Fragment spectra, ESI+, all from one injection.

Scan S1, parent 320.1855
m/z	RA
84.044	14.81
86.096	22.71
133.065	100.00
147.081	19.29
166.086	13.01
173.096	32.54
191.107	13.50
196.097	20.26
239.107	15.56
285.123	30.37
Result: Composition C18H26NO4+; not identified further. RT = 3.0 min.
Peak assignments: 239.107 C16H15O2+ loss of C2H11NO2 | 196.097 C10H14NO3+ | 191.107 C12H15O2+ | 173.096 C12H13O+ | 166.086 C9H12NO2+ | 147.081 C10H11O+ | 133.065 C9H9O+

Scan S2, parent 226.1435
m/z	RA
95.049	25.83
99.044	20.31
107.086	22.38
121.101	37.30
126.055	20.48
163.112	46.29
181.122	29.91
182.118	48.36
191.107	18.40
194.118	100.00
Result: Composition C12H20NO3+; not identified further. RT = 3.0 min.
Peak assignments: 194.118 C11H16NO2+ loss of CH4O | 191.107 C12H15O2+ loss of H2O + NH3 | 182.118 C10H16NO2+ loss of C2H4O | 181.122 C11H17O2+ loss of CH3NO | 163.112 C11H15O+ loss of CH5NO2 | 126.055 C6H8NO2+ | 121.101 C9H13+ | 107.086 C8H11+ | 99.044 C5H7O2+ | 95.049 C6H7O+

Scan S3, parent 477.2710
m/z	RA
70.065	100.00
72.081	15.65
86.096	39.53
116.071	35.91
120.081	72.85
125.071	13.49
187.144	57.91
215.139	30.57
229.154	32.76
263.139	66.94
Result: Likely formula C24H36N4O6 ([M+H]+, ion C24H37N4O6+). Class: Polypeptides. RT = 2.9 min.
Peak assignments: 263.139 C14H19N2O3+ | 229.154 C11H21N2O3+ | 215.139 C10H19N2O3+ | 187.144 C9H19N2O2+ | 125.071 C6H9N2O+ | 120.081 C8H10N+ | 116.071 C5H10NO2+ | 86.096 C5H12N+ | 72.081 C4H10N+ | 70.065 C4H8N+
Candidates for C24H36N4O6 [M+H]+, with the chance of each: CCC(C)C(NC(=O)C(N)C(C)O)C(=O)NC(Cc1ccccc1)C(=O)N1CCCC1C(=O)O (in silico) (19%) | CC(C)CC(NC(=O)C(N)C(C)O)C(=O)NC(Cc1ccccc1)C(=O)N1CCCC1C(=O)O (in silico) (3%) | other (78%)

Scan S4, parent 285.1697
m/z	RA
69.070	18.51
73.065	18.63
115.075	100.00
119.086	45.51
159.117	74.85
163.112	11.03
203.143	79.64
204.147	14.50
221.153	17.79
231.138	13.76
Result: Composition C15H25O5+; not identified further. RT = 2.8 min.
Peak assignments: 231.138 C15H19O2+ loss of 3 H2O | 221.153 C14H21O2+ loss of CH2O2 + H2O | 203.143 C14H19O+ loss of CH6O4 | 163.112 C11H15O+ | 159.117 C12H15+ | 119.086 C9H11+ | 115.075 C6H11O2+ | 73.065 C4H9O+ | 69.070 C5H9+

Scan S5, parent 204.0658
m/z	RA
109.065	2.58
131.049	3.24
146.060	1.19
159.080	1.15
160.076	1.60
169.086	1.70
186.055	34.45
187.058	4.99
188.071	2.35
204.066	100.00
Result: Likely formula C11H9NO3 ([M+H]+, ion C11H10NO3+). RT = 3.0 min.
Peak assignments: 204.066 C11H10NO3+ (precursor) | 186.055 C11H8NO2+ loss of H2O | 160.076 C10H10NO+ loss of CO2 | 131.049 C9H7O+ loss of C2H3NO2

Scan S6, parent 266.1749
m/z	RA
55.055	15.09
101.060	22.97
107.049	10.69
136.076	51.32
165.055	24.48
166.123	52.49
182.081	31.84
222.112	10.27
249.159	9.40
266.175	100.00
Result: Composition C15H24NO3+; not identified further. RT = 3.0 min.
Peak assignments: 266.175 C15H24NO3+ (precursor) | 222.112 C12H16NO3+ loss of C3H8 | 182.081 C9H12NO3+ loss of C6H12 | 166.123 C10H16NO+ | 165.055 C9H9O3+ | 136.076 C8H10NO+ | 107.049 C7H7O+ | 101.060 C5H9O2+ | 55.055 C4H7+

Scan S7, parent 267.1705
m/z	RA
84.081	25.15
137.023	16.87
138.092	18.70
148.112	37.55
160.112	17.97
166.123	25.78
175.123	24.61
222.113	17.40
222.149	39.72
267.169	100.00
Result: Composition C14H23N2O3+; not identified further. This ion alone may not settle the call. RT = 3.0 min.
Peak assignments: 267.169 C14H23N2O3+ (precursor) | 222.149 C13H20NO2+ loss of CH3NO | 222.113 C12H16NO3+ loss of C2H7N | 175.123 C11H15N2+ loss of C3H8O3 | 166.123 C10H16NO+ | 160.112 C11H14N+ | 148.112 C10H14N+ | 138.092 C8H12NO+ | 137.023 C7H5O3+ | 84.081 C5H10N+

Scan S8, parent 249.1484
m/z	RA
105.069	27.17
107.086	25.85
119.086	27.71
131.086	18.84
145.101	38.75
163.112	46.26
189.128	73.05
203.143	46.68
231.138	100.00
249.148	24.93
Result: Composition C15H21O3+; not identified further. RT = 2.8 min.
Peak assignments: 249.148 C15H21O3+ (precursor) | 231.138 C15H19O2+ loss of H2O | 203.143 C14H19O+ loss of CH2O2 | 189.128 C13H17O+ loss of C2H4O2 | 163.112 C11H15O+ loss of C4H6O2 | 145.101 C11H13+ | 131.086 C10H11+ | 119.086 C9H11+ | 107.086 C8H11+ | 105.069 C8H9+

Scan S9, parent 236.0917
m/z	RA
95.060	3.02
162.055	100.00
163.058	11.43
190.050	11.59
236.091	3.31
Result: Likely formula C12H13NO4 ([M+H]+, ion C12H14NO4+). RT = 3.0 min.
Peak assignments: 236.091 C12H14NO4+ (precursor) | 190.050 C10H8NO3+ loss of C2H6O | 162.055 C9H8NO2+ loss of C3H6O2
Candidates for C12H13NO4 [M+H]+, with the chance of each: CCOC(=O)CC1C(=O)Nc2ccc(O)cc21 (in silico) (11%) | other (89%)

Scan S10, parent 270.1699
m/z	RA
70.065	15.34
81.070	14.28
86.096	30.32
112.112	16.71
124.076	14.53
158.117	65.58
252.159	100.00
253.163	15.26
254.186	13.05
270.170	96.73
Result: Likely formula C14H23NO4 ([M+H]+, ion C14H24NO4+). RT = 2.9 min.
Peak assignments: 270.170 C14H24NO4+ (precursor) | 252.159 C14H22NO3+ loss of H2O | 158.117 C8H16NO2+ | 124.076 C7H10NO+ | 112.112 C7H14N+ | 86.096 C5H12N+ | 81.070 C6H9+ | 70.065 C4H8N+

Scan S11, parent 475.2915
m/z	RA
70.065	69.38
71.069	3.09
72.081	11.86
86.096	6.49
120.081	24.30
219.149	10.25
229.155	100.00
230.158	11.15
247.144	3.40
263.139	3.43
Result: Likely formula C25H38N4O5 ([M+H]+, ion C25H39N4O5+). Class: Polypeptides. RT = 3.1 min.
Peak assignments: 229.155 C11H21N2O3+ | 219.149 C13H19N2O+ | 120.081 C8H10N+ | 86.096 C5H12N+ | 72.081 C4H10N+ | 70.065 C4H8N+
Candidates for C25H38N4O5 [M+H]+, with the chance of each: CCC(C)C(NC(=O)C1CCCN1C(=O)C(Cc1ccccc1)NC(=O)C(N)C(C)C)C(=O)O (in silico) (13%) | CC(C)CC(NC(=O)C1CCCN1C(=O)C(Cc1ccccc1)NC(=O)C(N)C(C)C)C(=O)O (in silico) (5%) | other (82%)

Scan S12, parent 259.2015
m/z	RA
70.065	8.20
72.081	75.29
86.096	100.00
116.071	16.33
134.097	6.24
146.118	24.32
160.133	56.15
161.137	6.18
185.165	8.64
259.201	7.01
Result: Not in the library, but it fragments like H-Leu-Ile-OH (CCC(C)C(NC(=O)C(N)CC(C)C)C(=O)O) offset by +14.0157 = +CH2. 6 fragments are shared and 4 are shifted. Likely C13H26N2O3, observed as [M+H]+. Reads as one more CH2 (methylated form or homolog). The scaffold is a hypothesis. RT = 2.9 min.
Peak assignments: 259.201 C13H27N2O3+ (precursor) | 185.165 C10H21N2O+ loss of C3H6O2 | 160.133 C8H18NO2+ loss of C5H9NO | 146.118 C7H16NO2+ | 134.097 C9H12N+ | 116.071 C5H10NO2+ | 86.096 C5H12N+ | 72.081 C4H10N+ | 70.065 C4H8N+

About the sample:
Organism: Homo sapiens
Acquired on: Q Exactive
Clinical group: schizophrenia
Method: positive mode, Q Exactive
Material: stool
Project: Schizophrenia and aging study
